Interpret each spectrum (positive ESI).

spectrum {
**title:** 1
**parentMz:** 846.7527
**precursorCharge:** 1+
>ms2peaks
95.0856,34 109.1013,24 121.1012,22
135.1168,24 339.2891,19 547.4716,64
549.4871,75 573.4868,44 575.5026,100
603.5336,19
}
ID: triacylglycerol; TG 50:3; C53H96O6; [M+NH4]+. tR 70.2 min.
Peak formulas, by exact mass: 95.0856 C7H11+ | 109.1013 C8H13+ | 121.1012 C9H13+ | 135.1168 C10H15+ | 339.2891 C21H39O3+ | 547.4716 C35H63O4+ | 549.4871 C35H65O4+ | 573.4868 C37H65O4+ | 575.5026 C37H67O4+ | 603.5336 C39H71O4+

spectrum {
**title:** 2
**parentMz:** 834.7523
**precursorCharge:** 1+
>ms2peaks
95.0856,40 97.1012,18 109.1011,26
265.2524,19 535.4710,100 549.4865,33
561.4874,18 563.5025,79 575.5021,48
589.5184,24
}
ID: [M+NH4]+ of TG 49:2, C52H96O6 (rule-based lipid annotation). tR 70.2 min.
Peak formulas, by exact mass: 95.0856 C7H11+ | 97.1012 C7H13+ | 109.1011 C8H13+ | 265.2524 C18H33O+ | 535.4710 C34H63O4+ | 549.4865 C35H65O4+ | 561.4874 C36H65O4+ | 563.5025 C36H67O4+ | 575.5021 C37H67O4+ | 589.5184 C38H69O4+

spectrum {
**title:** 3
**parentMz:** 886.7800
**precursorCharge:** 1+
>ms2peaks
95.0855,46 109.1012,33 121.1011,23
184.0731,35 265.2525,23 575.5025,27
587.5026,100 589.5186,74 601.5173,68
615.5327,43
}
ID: [M+NH4]+ of TG 53:4, C56H100O6 (rule-based lipid annotation). tR 70.5 min.
Peak formulas, by exact mass: 95.0855 C7H11+ | 109.1012 C8H13+ | 121.1011 C9H13+ | 265.2525 C18H33O+ | 575.5025 C37H67O4+ | 587.5026 C38H67O4+ | 589.5186 C38H69O4+ | 601.5173 C39H69O4+ | 615.5327 C40H71O4+

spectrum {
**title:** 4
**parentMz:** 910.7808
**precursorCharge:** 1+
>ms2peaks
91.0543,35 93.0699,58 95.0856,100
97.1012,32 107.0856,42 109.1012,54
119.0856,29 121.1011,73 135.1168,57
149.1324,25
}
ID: Ion C58H104NO6+, likely [M+NH4]+ of C58H100O6; structure open. Likely class: Glycerolipids. tR 70.5 min.
Peak formulas, by exact mass: 91.0543 C7H7+ | 93.0699 C7H9+ | 95.0856 C7H11+ | 97.1012 C7H13+ | 107.0856 C8H11+ | 109.1012 C8H13+ | 119.0856 C9H11+ | 121.1011 C9H13+ | 135.1168 C10H15+ | 149.1324 C11H17+

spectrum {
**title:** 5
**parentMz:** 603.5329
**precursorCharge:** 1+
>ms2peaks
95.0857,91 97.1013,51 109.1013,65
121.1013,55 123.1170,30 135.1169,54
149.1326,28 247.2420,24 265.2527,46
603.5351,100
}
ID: Ion formula C39H71O4+; adduct and structure open. Likely class: Glycerolipids. tR 70.5 min.
Peak formulas, by exact mass: 95.0857 C7H11+ | 97.1013 C7H13+ | 109.1013 C8H13+ | 121.1013 C9H13+ | 123.1170 C9H15+ | 135.1169 C10H15+ | 149.1326 C11H17+ | 247.2420 C18H31+ | 265.2527 C18H33O+ | 603.5351 C39H71O4+ precursor

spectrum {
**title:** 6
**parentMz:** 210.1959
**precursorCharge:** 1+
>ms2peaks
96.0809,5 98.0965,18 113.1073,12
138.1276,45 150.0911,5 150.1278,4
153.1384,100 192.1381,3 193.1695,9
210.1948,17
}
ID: Ion C12H24N3+, likely [M+H]+ of C12H23N3; structure open. tR 70.6 min.
Peak formulas, by exact mass: 96.0809 C6H10N+ | 98.0965 C6H12N+ | 113.1073 C6H13N2+ (C6H11N lost) | 138.1276 C9H16N+ (C3H8N2 lost) | 153.1384 C9H17N2+ (C3H7N lost) | 193.1695 C12H21N2+ (NH3 lost) | 210.1948 C12H24N3+ precursor

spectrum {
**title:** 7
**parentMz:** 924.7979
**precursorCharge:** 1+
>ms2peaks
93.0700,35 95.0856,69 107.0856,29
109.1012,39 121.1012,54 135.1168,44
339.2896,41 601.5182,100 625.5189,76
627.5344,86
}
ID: [M+NH4]+ of TG 56:6, C59H102O6 (rule-based lipid annotation). Sum composition; the individual chains are not resolved. tR 70.6 min.
Peak formulas, by exact mass: 93.0700 C7H9+ | 95.0856 C7H11+ | 107.0856 C8H11+ | 109.1012 C8H13+ | 121.1012 C9H13+ | 135.1168 C10H15+ | 339.2896 C21H39O3+ | 601.5182 C39H69O4+ | 625.5189 C41H69O4+ | 627.5344 C41H71O4+

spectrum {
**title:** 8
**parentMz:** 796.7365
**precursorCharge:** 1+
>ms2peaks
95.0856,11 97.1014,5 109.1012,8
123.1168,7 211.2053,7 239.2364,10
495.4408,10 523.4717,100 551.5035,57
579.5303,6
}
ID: Level 3: TG 46:0 | C49H94O6 | [M+NH4]+. Sum composition; the individual chains are not resolved. tR 70.8 min.
Peak formulas, by exact mass: 95.0856 C7H11+ | 97.1014 C7H13+ | 109.1012 C8H13+ | 123.1168 C9H15+ | 211.2053 C14H27O+ | 239.2364 C16H31O+ | 495.4408 C31H59O4+ | 523.4717 C33H63O4+ | 551.5035 C35H67O4+ | 579.5303 C37H71O4+

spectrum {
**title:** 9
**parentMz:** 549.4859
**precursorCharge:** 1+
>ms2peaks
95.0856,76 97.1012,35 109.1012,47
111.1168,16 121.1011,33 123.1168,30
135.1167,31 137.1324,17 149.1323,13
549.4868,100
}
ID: Ion C35H65O4+, likely [M+H-H2O]+ of C35H66O5; structure open. Likely class: Glycerolipids. tR 70.8 min.
Peak formulas, by exact mass: 95.0856 C7H11+ | 97.1012 C7H13+ | 109.1012 C8H13+ | 111.1168 C8H15+ | 121.1011 C9H13+ | 123.1168 C9H15+ | 135.1167 C10H15+ | 137.1324 C10H17+ | 149.1323 C11H17+ | 549.4868 C35H65O4+ precursor

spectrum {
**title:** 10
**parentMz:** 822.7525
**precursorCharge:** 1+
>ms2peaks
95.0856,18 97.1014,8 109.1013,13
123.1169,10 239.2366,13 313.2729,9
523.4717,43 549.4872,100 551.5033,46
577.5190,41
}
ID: Level 3: TG 48:1 | C51H96O6 | [M+NH4]+. tR 70.8 min.
Peak formulas, by exact mass: 95.0856 C7H11+ | 97.1014 C7H13+ | 109.1013 C8H13+ | 123.1169 C9H15+ | 239.2366 C16H31O+ | 313.2729 C19H37O3+ | 523.4717 C33H63O4+ | 549.4872 C35H65O4+ | 551.5033 C35H67O4+ | 577.5190 C37H69O4+

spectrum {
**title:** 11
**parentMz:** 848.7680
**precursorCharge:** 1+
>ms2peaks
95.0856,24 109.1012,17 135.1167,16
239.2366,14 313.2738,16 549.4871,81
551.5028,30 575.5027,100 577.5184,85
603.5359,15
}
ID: Level 3: TG 50:2 | C53H98O6 | [M+NH4]+. Only the total of carbons and double bonds is known. tR 70.9 min.
Peak formulas, by exact mass: 95.0856 C7H11+ | 109.1012 C8H13+ | 135.1167 C10H15+ | 239.2366 C16H31O+ | 313.2738 C19H37O3+ | 549.4871 C35H65O4+ | 551.5028 C35H67O4+ | 575.5027 C37H67O4+ | 577.5184 C37H69O4+ | 603.5359 C39H71O4+

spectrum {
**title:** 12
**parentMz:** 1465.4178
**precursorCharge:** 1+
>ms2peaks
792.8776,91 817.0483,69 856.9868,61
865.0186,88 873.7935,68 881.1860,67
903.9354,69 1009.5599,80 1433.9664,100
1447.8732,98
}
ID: No annotation. tR 70.9 min.

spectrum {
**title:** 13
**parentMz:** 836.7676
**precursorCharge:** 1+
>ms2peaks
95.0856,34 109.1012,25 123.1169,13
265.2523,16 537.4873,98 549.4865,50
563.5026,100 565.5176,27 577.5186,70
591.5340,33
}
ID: triacylglycerol; TG 49:1; C52H98O6; [M+NH4]+. tR 71.0 min.
Peak formulas, by exact mass: 95.0856 C7H11+ | 109.1012 C8H13+ | 123.1169 C9H15+ | 265.2523 C18H33O+ | 537.4873 C34H65O4+ | 549.4865 C35H65O4+ | 563.5026 C36H67O4+ | 565.5176 C36H69O4+ | 577.5186 C37H69O4+ | 591.5340 C38H71O4+

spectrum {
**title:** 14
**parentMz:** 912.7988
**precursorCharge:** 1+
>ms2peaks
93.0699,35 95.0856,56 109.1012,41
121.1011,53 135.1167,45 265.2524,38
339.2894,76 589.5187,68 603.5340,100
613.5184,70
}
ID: Lipid: TG 55:5 (C58H102O6, [M+NH4]+). Sum composition; the individual chains are not resolved. tR 71.0 min.
Peak formulas, by exact mass: 93.0699 C7H9+ | 95.0856 C7H11+ | 109.1012 C8H13+ | 121.1011 C9H13+ | 135.1167 C10H15+ | 265.2524 C18H33O+ | 339.2894 C21H39O3+ | 589.5187 C38H69O4+ | 603.5340 C39H71O4+ | 613.5184 C40H69O4+

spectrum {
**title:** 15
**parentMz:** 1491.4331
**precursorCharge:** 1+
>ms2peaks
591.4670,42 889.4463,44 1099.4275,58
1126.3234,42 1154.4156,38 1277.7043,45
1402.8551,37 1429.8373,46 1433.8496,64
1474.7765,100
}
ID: Not annotated. tR 71.0 min.

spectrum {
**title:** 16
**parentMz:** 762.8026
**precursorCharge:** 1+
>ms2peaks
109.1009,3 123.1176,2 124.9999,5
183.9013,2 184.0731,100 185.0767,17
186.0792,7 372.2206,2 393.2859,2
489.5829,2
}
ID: No confident match or formula. tR 71.1 min.

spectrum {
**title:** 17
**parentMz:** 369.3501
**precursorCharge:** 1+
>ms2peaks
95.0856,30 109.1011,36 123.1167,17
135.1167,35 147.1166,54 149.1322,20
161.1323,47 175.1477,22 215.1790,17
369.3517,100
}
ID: Ion formula C27H45+; adduct and structure open. Likely class: Steroids and steroid derivatives. tR 71.3 min.
Peak formulas, by exact mass: 95.0856 C7H11+ | 109.1011 C8H13+ | 123.1167 C9H15+ | 135.1167 C10H15+ | 147.1166 C11H15+ | 149.1322 C11H17+ | 161.1323 C12H17+ | 175.1477 C13H19+ | 215.1790 C16H23+ | 369.3517 C27H45+ precursor

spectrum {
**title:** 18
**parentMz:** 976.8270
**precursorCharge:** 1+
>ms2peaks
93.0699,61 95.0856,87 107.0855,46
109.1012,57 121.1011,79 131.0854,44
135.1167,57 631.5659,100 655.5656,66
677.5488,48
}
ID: triacylglycerol; TG 60:8; C63H106O6; [M+NH4]+. Sum composition; the individual chains are not resolved. tR 71.3 min.
Peak formulas, by exact mass: 93.0699 C7H9+ | 95.0856 C7H11+ | 107.0855 C8H11+ | 109.1012 C8H13+ | 121.1011 C9H13+ | 131.0854 C10H11+ | 135.1167 C10H15+ | 631.5659 C41H75O4+ | 655.5656 C43H75O4+ | 677.5488 C45H73O4+

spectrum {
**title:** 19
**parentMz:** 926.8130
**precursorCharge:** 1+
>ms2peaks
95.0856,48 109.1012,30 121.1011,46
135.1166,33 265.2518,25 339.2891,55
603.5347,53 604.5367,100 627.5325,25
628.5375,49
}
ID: triacylglycerol; TG 56:5; C59H104O6; [M+NH4]+. tR 71.4 min.
Peak formulas, by exact mass: 95.0856 C7H11+ | 109.1012 C8H13+ | 121.1011 C9H13+ | 135.1166 C10H15+ | 265.2518 C18H33O+ | 339.2891 C21H39O3+ | 603.5347 C39H71O4+ | 627.5325 C41H71O4+

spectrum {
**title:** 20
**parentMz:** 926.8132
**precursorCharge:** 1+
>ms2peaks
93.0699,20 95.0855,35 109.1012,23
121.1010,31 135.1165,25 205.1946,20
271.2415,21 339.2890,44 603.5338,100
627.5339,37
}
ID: triacylglycerol; TG 56:5; C59H104O6; [M+NH4]+. tR 71.5 min.
Peak formulas, by exact mass: 93.0699 C7H9+ | 95.0855 C7H11+ | 109.1012 C8H13+ | 121.1010 C9H13+ | 135.1165 C10H15+ | 205.1946 C15H25+ | 271.2415 C20H31+ | 339.2890 C21H39O3+ | 603.5338 C39H71O4+ | 627.5339 C41H71O4+

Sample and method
Organism: Homo sapiens
MS platform: LTQ Orbitrap Velos
Preparation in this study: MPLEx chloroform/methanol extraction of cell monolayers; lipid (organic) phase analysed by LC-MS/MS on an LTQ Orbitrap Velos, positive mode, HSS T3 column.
Run details: time: 0 h; treatment: icMERS-CoV infection; method: lipidomics LC-MS/MS positive mode, HSS T3 column, LTQ Orbitrap Velos; material: primary human airway epithelial cells
Dataset: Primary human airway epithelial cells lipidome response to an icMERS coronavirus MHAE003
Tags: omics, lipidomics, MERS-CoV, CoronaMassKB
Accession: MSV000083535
